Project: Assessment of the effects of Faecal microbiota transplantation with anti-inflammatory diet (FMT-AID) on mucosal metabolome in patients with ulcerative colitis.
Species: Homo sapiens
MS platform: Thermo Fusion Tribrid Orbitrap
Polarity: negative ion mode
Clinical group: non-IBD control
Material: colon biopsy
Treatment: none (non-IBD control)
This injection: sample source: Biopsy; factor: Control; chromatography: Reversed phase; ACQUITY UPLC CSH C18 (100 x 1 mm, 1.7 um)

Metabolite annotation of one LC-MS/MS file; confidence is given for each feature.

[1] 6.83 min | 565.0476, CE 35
78.9585:0.50 <O3P->,96.9690:0.32 <H2O4P->,111.0193:0.07 <C4H3N2O2->,138.9792:0.04 <C2H4O5P->,150.9791:0.04 <C3H4O5P->,
158.9245:0.14,176.9350:0.02,192.9895:0.02 <C5H6O6P->,211.0005:0.11 <C5H8O7P->,241.0106:0.14 <C6H10O8P->,
272.9559:0.09,280.0212:0.05 <C8H11NO8P->,305.0166:0.02 <C9H10N2O8P->,320.9770:0.06 <C6H11O11P2->,323.0270:1.00 <C9H12N2O9P->,
384.9828:0.09 <C9H11N2O11P2->,402.9939:0.02 <C9H13N2O12P2->,565.0453:0.72 <precursor>
[M-H]- of Uridine diphosphate glucose (C15H24N2O17P2); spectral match. O=c1nc(O)ccn1C1OC(COP(=O)(O)OP(=O)(O)OC2OC(CO)C(O)C(O)C2O)C(O)C1O Regioisomers cannot be ruled out by MS2. Class: Nucleosides, nucleotides, and analogues / Pyrimidine nucleotides.

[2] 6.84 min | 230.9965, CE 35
55.9748:0.02,78.9581:0.02,92.0262:0.18 <C6H4O-•>,116.9277:0.07,136.0160:0.13 <C7H4O3-•>,
151.0392:1.00 <C8H7O3->,158.1026:0.02,166.9113:0.03,184.9493:0.04,230.9960:0.11 <precursor>
C8H7O6S-; most likely C8H8O6S as [M-H]-. No structure assigned.
Chance of each structure for C8H8O6S [M-H]-: methyl-4-hydroxybenzoate O-sulfate, COC(=O)c1ccc(OS(=O)(=O)O)cc1: 0.49 | Vanillin-4-sulfate, COc1cc(C=O)ccc1OS(=O)(=O)O: 0.04 | COC(=O)c1cccc(OS(=O)(=O)O)c1 (in silico): 0.03 | other: 0.44

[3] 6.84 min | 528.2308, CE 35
109.0161:0.13 <C5H3NO2-•>,124.0396:0.08 <C6H6NO2->,127.0504:0.18 <C5H7N2O2->,128.0344:0.06 <C5H6NO3->,153.0661:0.10 <C7H9N2O2->,
166.0862:0.12 <C9H12NO2->,167.0450:0.11 <C7H7N2O3->,185.0556:0.09 <C7H9N2O4->,210.0758:0.20 <C10H12NO4->,263.1137:0.14 <C12H15N4O3->,
281.1239:0.20,299.1349:1.00 <C12H19N4O5->,360.1215:0.05,384.7650:0.05,397.1354:0.14 <C16H21N4O8->,
510.1776:0.08,510.2177:0.67 <C22H32N5O9->,528.2283:0.52 <precursor>
C22H34N5O10-; most likely C22H35N5O10 as [M-H]-. No structure assigned. Likely class: Polypeptides.

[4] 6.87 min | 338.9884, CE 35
78.9585:0.40 <O3P->,80.0220:0.02,96.9690:1.00 <H2O4P->,102.9479:0.04,146.9375:0.04,
148.8594:0.02,149.1100:0.02,150.9796:0.03,158.9243:0.06,174.8774:0.04,
176.9349:0.07,241.0102:0.12 <C6H10O8P->,338.9870:0.14 <precursor>
C6H13O12P2-; most likely C6H14O12P2 as [M-H]-. No structure assigned. Likely class: Organooxygen compounds.
Chance of each structure for C6H14O12P2 [M-H]-: Fosfructose, O=P(O)(O)OCC1OC(O)(COP(=O)(O)O)C(O)C1O: 0.30 | 1,6-di-O-phosphono-fructose, O=C(COP(=O)(O)O)C(O)C(O)C(O)COP(=O)(O)O: 0.14 | Fructose 2,6-bisphosphate, O=P(O)(O)OCC1OC(CO)(OP(=O)(O)O)C(O)C1O: 0.13 | other: 0.43

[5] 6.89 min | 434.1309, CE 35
87.0081:1.00 <C3H3O3->,98.0604:0.09 <C5H8NO->,170.0450:0.13 <C7H8NO4->
Ion formula probably C17H24NO12-.
Chance of each structure for C17H25NO12 [M-H]-: CC(=O)NC1C(O)CC(O)(C(=O)O)OC1C(OC(C)=O)C(COC(C)=O)OC(C)=O: 0.33 | other: 0.67

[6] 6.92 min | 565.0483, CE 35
78.9584:0.48 <O3P->,96.9690:0.29 <H2O4P->,111.0193:0.07 <C4H3N2O2->,130.0611:0.02,138.9790:0.03 <C2H4O5P->,
150.9792:0.04 <C3H4O5P->,158.9245:0.12,176.9347:0.02,211.0001:0.08 <C5H8O7P->,241.0106:0.15 <C6H10O8P->,
272.9559:0.10,280.0215:0.05 <C8H11NO8P->,305.0157:0.03 <C9H10N2O8P->,320.9770:0.06 <C6H11O11P2->,323.0269:1.00 <C9H12N2O9P->,
384.9825:0.07 <C9H11N2O11P2->,402.9929:0.03 <C9H13N2O12P2->,565.0453:0.64 <precursor>
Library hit: Uridine diphosphate glucose; C15H24N2O17P2; [M-H]-; C1(OP(=O)(O)OP(=O)(O)OCC2OC(n3ccc(O)nc3=O)C(O)C2O)OC(CO)C(O)C(O)C1O. Regioisomers cannot be ruled out by MS2. Class: Pyrimidine nucleotides.

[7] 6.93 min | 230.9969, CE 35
92.0262:0.20 <C6H4O-•>,99.9252:0.03,107.0989:0.02,110.9752:0.03,116.9277:0.04,
136.0157:0.13 <C7H4O3-•>,151.0392:1.00 <C8H7O3->,152.9467:0.02,156.9546:0.03,184.9492:0.05,
230.9959:0.13 <precursor>
C8H7O6S-; most likely C8H8O6S as [M-H]-. No structure assigned.
Chance of each structure for C8H8O6S [M-H]-: methyl-4-hydroxybenzoate O-sulfate, COC(=O)c1ccc(OS(=O)(=O)O)cc1: 0.49 | Vanillin-4-sulfate, COc1cc(C=O)ccc1OS(=O)(=O)O: 0.04 | COC(=O)c1cccc(OS(=O)(=O)O)c1 (in silico): 0.03 | other: 0.44

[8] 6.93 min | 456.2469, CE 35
64.0295:0.03,93.0509:0.03,114.0555:0.04 <C5H8NO2->,116.0709:0.24 <C5H10NO2->,129.1025:0.11 <C6H13N2O->,
148.8108:0.05,148.8189:0.05,148.8264:0.04,155.0816:0.06 <C7H11N2O2->,172.1081:0.04 <C7H14N3O2->,
177.1233:0.03 <C7H17N2O3->,184.1080:0.04 <C8H14N3O2->,186.1237:0.04 <C8H16N3O2->,226.1549:0.35 <C11H20N3O2->,270.1443:0.24 <C12H20N3O4->,
409.1938:0.03,426.2340:0.08 <C19H32N5O6->,456.2445:1.00 <precursor>
C20H34N5O7-; most likely C20H35N5O7 as [M-H]-. No structure assigned.

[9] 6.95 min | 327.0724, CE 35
71.0132:0.10 <C3H3O2->,75.0081:0.11 <C2H3O3->,78.9582:0.05,85.0289:0.57 <C4H5O2->,87.0081:0.08 <C3H3O3->,
92.0260:0.17 <C6H4O-•>,95.0131:0.18 <C5H3O2->,96.9690:0.06,99.0080:0.17 <C4H3O3->,102.9482:0.58,
113.0237:0.66 <C5H5O3->,117.0185:0.07 <C4H5O4->,136.0156:0.20 <C7H4O3-•>,146.9377:0.52,151.0391:1.00 <C8H7O3->,
174.9550:0.07,190.9274:0.23,280.8550:0.05
C14H15O9-; most likely C14H16O9 as [M-H]-. No structure assigned. Likely class: Organooxygen compounds.
Chance of each structure for C14H16O9 [M-H]-: COC(=O)c1ccc(OC2OC(C(=O)O)C(O)C(O)C2O)cc1 (in silico): 0.15 | COC(=O)c1cccc(OC2OC(C(=O)O)C(O)C(O)C2O)c1 (in silico): 0.05 | other: 0.80

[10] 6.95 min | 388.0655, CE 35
64.0313:0.04,78.9585:0.27 <O3P->,96.9690:1.00 <H2O4P->,98.0604:0.04 <C5H8NO->,116.0704:0.03,
127.9573:0.04,138.9791:0.10 <C2H4O5P->,139.9195:0.04,150.1241:0.03,156.1432:0.04,
170.0446:0.07 <C7H8NO4->,198.9999:0.15 <C4H8O7P->,219.9365:0.04,300.0473:0.09 <C8H15NO9P->,363.3056:0.03,
370.0526:0.21 <C11H17NO11P->,379.1301:0.04,388.0628:0.09 <precursor>
Ion formula C11H19NO12P-; adduct and structure open. Likely class: Organooxygen compounds.

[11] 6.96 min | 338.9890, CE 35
72.0571:0.02,76.0366:0.03,78.9585:0.45 <O3P->,96.9690:1.00 <H2O4P->,102.9481:0.03,
118.9429:0.03,144.9025:0.03,148.8092:0.07,148.8171:0.04,150.9785:0.03,
158.9243:0.08,176.9349:0.06,213.8488:0.03,241.0105:0.15 <C6H10O8P->,338.9867:0.14 <precursor>
C6H13O12P2-; most likely C6H14O12P2 as [M-H]-. No structure assigned. Likely class: Organooxygen compounds.
Chance of each structure for C6H14O12P2 [M-H]-: Fosfructose, O=P(O)(O)OCC1OC(O)(COP(=O)(O)O)C(O)C1O: 0.30 | 1,6-di-O-phosphono-fructose, O=C(COP(=O)(O)O)C(O)C(O)C(O)COP(=O)(O)O: 0.14 | Fructose 2,6-bisphosphate, O=P(O)(O)OCC1OC(CO)(OP(=O)(O)O)C(O)C1O: 0.13 | other: 0.43

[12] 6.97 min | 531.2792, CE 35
59.0301:0.03,88.0398:0.09 <C3H6NO2->,130.0614:0.02 <C4H8N3O2->,154.0977:0.02 <C7H12N3O->,181.0971:0.04 <C9H13N2O2->,
201.1235:0.04 <C9H17N2O3->,211.1189:0.24 <C9H15N4O2->,229.1294:0.19 <C9H17N4O3->,241.1292:0.04 <C10H17N4O3->,258.1450:0.02 <C11H20N3O4->,
259.1400:0.08 <C10H19N4O4->,286.1509:0.02 <C11H20N5O4->,357.2122:0.03,471.2551:0.05 <C20H35N6O7->,483.2546:0.03 <C21H35N6O7->,
501.2656:0.28 <C21H37N6O8->,513.2679:0.03,531.2762:1.00 <precursor>
Ion formula C22H39N6O9-; adduct and structure open.

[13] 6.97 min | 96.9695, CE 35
78.9584:1.00 <O3P->,79.9567:0.49
Ion formula H2O4P-; adduct and structure open. Possibly formed in the source.

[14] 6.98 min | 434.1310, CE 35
87.0082:1.00 <C3H3O3->,98.0605:0.09 <C5H8NO->,170.0448:0.11 <C7H8NO4->
Ion formula probably C17H24NO12-.
Chance of each structure for C17H25NO12 [M-H]-: CC(=O)NC1C(O)CC(O)(C(=O)O)OC1C(OC(C)=O)C(COC(C)=O)OC(C)=O: 0.33 | other: 0.67

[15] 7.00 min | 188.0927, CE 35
65.9059:0.07,116.0709:0.27 <C5H10NO2->,141.8673:0.13,144.1019:0.19 <C7H14NO2->,188.0919:1.00 <precursor>
C8H14NO4-; most likely C8H15NO4 as [M-H]-. No structure assigned. Likely class: Carboxylic acids and derivatives.
Chance of each structure for C8H15NO4 [M-H]-: 1-carboxyethylvaline, CC(NC(C(=O)O)C(C)C)C(=O)O: 0.07 | N-Lactoyl-valine (N-Lac-Val), CC(O)C(=O)NC(C(=O)O)C(C)C: 0.06 | other: 0.87

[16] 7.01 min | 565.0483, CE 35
78.9585:0.48 <O3P->,96.9690:0.30 <H2O4P->,111.0193:0.08 <C4H3N2O2->,130.0612:0.02,138.9790:0.04 <C2H4O5P->,
150.9791:0.04 <C3H4O5P->,158.9244:0.10,211.0002:0.10 <C5H8O7P->,241.0105:0.15 <C6H10O8P->,272.9559:0.12,
280.0222:0.04 <C8H11NO8P->,305.0166:0.02 <C9H10N2O8P->,320.9769:0.05 <C6H11O11P2->,323.0269:1.00 <C9H12N2O9P->,323.0497:0.02,
384.9827:0.09 <C9H11N2O11P2->,453.2447:0.03,565.0452:0.65 <precursor>
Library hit: Uridine diphosphate glucose; C15H24N2O17P2; [M-H]-; O=c1nc(O)ccn1C1OC(COP(=O)(O)OP(=O)(O)OC2OC(CO)C(O)C(O)C2O)C(O)C1O. Regioisomers cannot be ruled out by MS2.

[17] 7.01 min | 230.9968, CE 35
54.9935:0.02,92.0262:0.13 <C6H4O-•>,116.9278:0.04,136.0159:0.11 <C7H4O3-•>,151.0392:1.00 <C8H7O3->,
156.9543:0.03,184.9489:0.03,230.9962:0.08 <precursor>
C8H7O6S-; most likely C8H8O6S as [M-H]-. No structure assigned.
Chance of each structure for C8H8O6S [M-H]-: methyl-4-hydroxybenzoate O-sulfate, COC(=O)c1ccc(OS(=O)(=O)O)cc1: 0.49 | Vanillin-4-sulfate, COc1cc(C=O)ccc1OS(=O)(=O)O: 0.04 | COC(=O)c1cccc(OS(=O)(=O)O)c1 (in silico): 0.03 | other: 0.44

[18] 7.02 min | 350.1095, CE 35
61.9199:0.04,83.1176:0.04,87.0081:1.00 <C3H3O3->,98.0603:0.17 <C5H8NO->,100.0392:0.04 <C4H6NO2->,
148.8096:0.06,148.8178:0.05,148.8255:0.04,170.0446:0.16 <C7H8NO4->,227.8835:0.08,
257.8943:0.12,275.9063:0.06,305.1368:0.05
C13H20NO10-; most likely C13H21NO10 as [M-H]-. No structure assigned. Likely class: Organooxygen compounds.
Chance of each structure for C13H21NO10 [M-H]-: N-Acetyl-9-O-acetylneuraminic acid, CC(=O)NC1C(O)CC(O)(C(=O)O)OC1C(O)C(O)COC(C)=O: 0.49 | 7-O-Acetyl-N-acetylneuraminic acid, CC(=O)NC1C(O)CC(O)(C(=O)O)OC1C(OC(C)=O)C(O)CO: 0.11 | CC(=O)NC1C(OC(C)=O)CC(O)(C(=O)O)OC1C(O)C(O)CO: 0.06 | CC(=O)NC1C(O)CC(O)(C(=O)O)OC1C(O)C(CO)OC(C)=O: 0.04 | other: 0.30

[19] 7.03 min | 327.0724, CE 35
71.0132:0.09 <C3H3O2->,85.0289:0.40 <C4H5O2->,87.0082:0.06 <C3H3O3->,92.0262:0.15 <C6H4O-•>,95.0132:0.17 <C5H3O2->,
96.9689:0.07,99.0079:0.16 <C4H3O3->,102.9481:0.38,113.0237:0.63 <C5H5O3->,130.0866:0.12,
136.0157:0.15 <C7H4O3-•>,143.1181:0.13,146.9377:0.33,151.0392:1.00 <C8H7O3->,190.9276:0.13,
229.1180:0.20,259.1288:0.14,280.8553:0.07
C14H15O9-; most likely C14H16O9 as [M-H]-. No structure assigned. Likely class: Organooxygen compounds.
Chance of each structure for C14H16O9 [M-H]-: COC(=O)c1ccc(OC2OC(C(=O)O)C(O)C(O)C2O)cc1 (in silico): 0.15 | COC(=O)c1cccc(OC2OC(C(=O)O)C(O)C(O)C2O)c1 (in silico): 0.05 | other: 0.80

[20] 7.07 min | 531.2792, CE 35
88.0397:0.06 <C3H6NO2->,116.9276:0.05,126.0305:0.03 <C4H4N3O2->,147.1501:0.03 <C7H19N2O->,181.0970:0.03 <C9H13N2O2->,
211.1192:0.19 <C9H15N4O2->,229.1295:0.10 <C9H17N4O3->,241.1288:0.05,259.1401:0.06 <C10H19N4O4->,264.2870:0.03,
271.1743:0.04,356.4067:0.04,396.0236:0.04,471.2542:0.06 <C20H35N6O7->,501.2651:0.24 <C21H37N6O8->,
531.2762:1.00 <precursor>
Ion formula C22H39N6O9-; adduct and structure open.

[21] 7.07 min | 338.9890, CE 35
61.9495:0.03,66.0207:0.03,69.9944:0.03,78.9584:0.47 <O3P->,96.9690:1.00 <H2O4P->,
146.9377:0.04,150.9790:0.05 <C3H4O5P->,158.9241:0.07,176.9349:0.04,186.0589:0.04,
241.0106:0.22 <C6H10O8P->,257.1931:0.04,281.0364:0.04,314.6852:0.03,314.9738:0.03,
337.0504:0.04,338.9864:0.14 <precursor>
Ion formula C6H13O12P2-; adduct and structure open. Likely class: Organooxygen compounds.

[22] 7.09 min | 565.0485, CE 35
78.9585:0.45 <O3P->,96.9689:0.26 <H2O4P->,111.0193:0.06 <C4H3N2O2->,138.9792:0.04 <C2H4O5P->,150.9793:0.03 <C3H4O5P->,
158.9244:0.10,192.9894:0.02 <C5H6O6P->,211.0000:0.10 <C5H8O7P->,241.0106:0.14 <C6H10O8P->,272.9558:0.09,
280.0214:0.06 <C8H11NO8P->,305.0164:0.03 <C9H10N2O8P->,320.9771:0.06 <C6H11O11P2->,323.0270:1.00 <C9H12N2O9P->,384.9825:0.09 <C9H11N2O11P2->,
402.9935:0.03 <C9H13N2O12P2->,565.0451:0.64 <precursor>
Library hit: Uridine diphosphate glucose; C15H24N2O17P2; [M-H]-; O=c1nc(O)ccn1C1OC(COP(=O)(O)OP(=O)(O)OC2OC(CO)C(O)C(O)C2O)C(O)C1O. Stereochemistry is not determined.

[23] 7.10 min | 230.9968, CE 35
92.0261:0.17 <C6H4O-•>,110.9748:0.02,116.9279:0.02,136.0157:0.14 <C7H4O3-•>,151.0392:1.00 <C8H7O3->,
184.9496:0.05,230.9956:0.09 <precursor>
C8H7O6S-; most likely C8H8O6S as [M-H]-. No structure assigned.
Chance of each structure for C8H8O6S [M-H]-: methyl-4-hydroxybenzoate O-sulfate, COC(=O)c1ccc(OS(=O)(=O)O)cc1: 0.49 | Vanillin-4-sulfate, COc1cc(C=O)ccc1OS(=O)(=O)O: 0.04 | COC(=O)c1cccc(OS(=O)(=O)O)c1 (in silico): 0.03 | other: 0.44

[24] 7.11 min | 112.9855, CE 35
68.9952:1.00 <CF3->,84.9900:0.19 <CF3O->,94.8816:0.06,98.0460:0.06,112.9850:0.12 <precursor>
C2F3O2-; most likely C2HF3O2 as [M-H]-. No structure assigned.
Chance of each structure for C2HF3O2 [M-H]-: Trifluoroacetic acid, O=C(O)C(F)(F)F: 0.49 | 2,2-difluoro-2-hydroxyacetyl fluoride, O=C(F)C(O)(F)F: 0.16 | other: 0.35

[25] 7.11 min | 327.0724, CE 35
71.0132:0.09 <C3H3O2->,75.0081:0.07 <C2H3O3->,85.0289:0.41 <C4H5O2->,87.0080:0.07 <C3H3O3->,92.0262:0.15 <C6H4O-•>,
95.0133:0.15 <C5H3O2->,99.0081:0.12 <C4H3O3->,102.9481:0.30,113.0237:0.55 <C5H5O3->,117.0186:0.05 <C4H5O4->,
130.0865:0.05,136.0158:0.12 <C7H4O3-•>,143.1180:0.07,146.9377:0.26,151.0392:1.00 <C8H7O3->,
175.0240:0.06 <C6H7O6->,190.9276:0.09,229.1179:0.06
C14H15O9-; most likely C14H16O9 as [M-H]-. No structure assigned. Likely class: Organooxygen compounds.
Chance of each structure for C14H16O9 [M-H]-: COC(=O)c1ccc(OC2OC(C(=O)O)C(O)C(O)C2O)cc1 (in silico): 0.15 | COC(=O)c1cccc(OC2OC(C(=O)O)C(O)C(O)C2O)c1 (in silico): 0.05 | other: 0.80

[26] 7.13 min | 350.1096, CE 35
87.0081:1.00 <C3H3O3->,98.0603:0.16 <C5H8NO->,106.0381:0.04,115.8476:0.04,134.9822:0.04,
170.0450:0.18 <C7H8NO4->,214.0472:0.06,227.8833:0.09,235.9092:0.04,257.8940:0.13
C13H20NO10-; most likely C13H21NO10 as [M-H]-. No structure assigned. Likely class: Organooxygen compounds.
Chance of each structure for C13H21NO10 [M-H]-: N-Acetyl-9-O-acetylneuraminic acid, CC(=O)NC1C(O)CC(O)(C(=O)O)OC1C(O)C(O)COC(C)=O: 0.49 | 7-O-Acetyl-N-acetylneuraminic acid, CC(=O)NC1C(O)CC(O)(C(=O)O)OC1C(OC(C)=O)C(O)CO: 0.11 | CC(=O)NC1C(OC(C)=O)CC(O)(C(=O)O)OC1C(O)C(O)CO: 0.06 | CC(=O)NC1C(O)CC(O)(C(=O)O)OC1C(O)C(CO)OC(C)=O: 0.04 | other: 0.30

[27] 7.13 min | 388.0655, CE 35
78.9585:0.29 <O3P->,96.9690:1.00 <H2O4P->,98.0603:0.10 <C5H8NO->,101.9403:0.04,138.9794:0.09 <C2H4O5P->,
148.8130:0.06,150.0549:0.05 <C8H8NO2->,166.9428:0.04,170.0444:0.05 <C7H8NO4->,192.0658:0.05 <C10H10NO3->,
199.0000:0.14 <C4H8O7P->,220.8746:0.04,300.0472:0.12 <C8H15NO9P->,302.8407:0.04,306.1346:0.04,
308.0522:0.04 <C10H15NO8P->,370.0519:0.17 <C11H17NO11P->,388.0634:0.05 <precursor>
Ion formula C11H19NO12P-; adduct and structure open. Likely class: Organooxygen compounds.

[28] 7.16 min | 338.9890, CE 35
65.9916:0.03,78.9585:0.44 <O3P->,96.9690:1.00 <H2O4P->,138.9795:0.05 <C2H4O5P->,139.8877:0.03,
148.8141:0.03,148.8219:0.03,148.8378:0.03,158.9244:0.06,174.8776:0.03,
176.9348:0.09,204.9028:0.03,234.2059:0.03,241.0105:0.10 <C6H10O8P->,338.9869:0.11 <precursor>
C6H13O12P2-; most likely C6H14O12P2 as [M-H]-. No structure assigned. Likely class: Organooxygen compounds.
Chance of each structure for C6H14O12P2 [M-H]-: Fosfructose, O=P(O)(O)OCC1OC(O)(COP(=O)(O)O)C(O)C1O: 0.30 | 1,6-di-O-phosphono-fructose, O=C(COP(=O)(O)O)C(O)C(O)C(O)COP(=O)(O)O: 0.14 | Fructose 2,6-bisphosphate, O=P(O)(O)OCC1OC(CO)(OP(=O)(O)O)C(O)C1O: 0.13 | other: 0.43

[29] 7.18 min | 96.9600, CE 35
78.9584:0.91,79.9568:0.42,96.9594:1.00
Unknown.
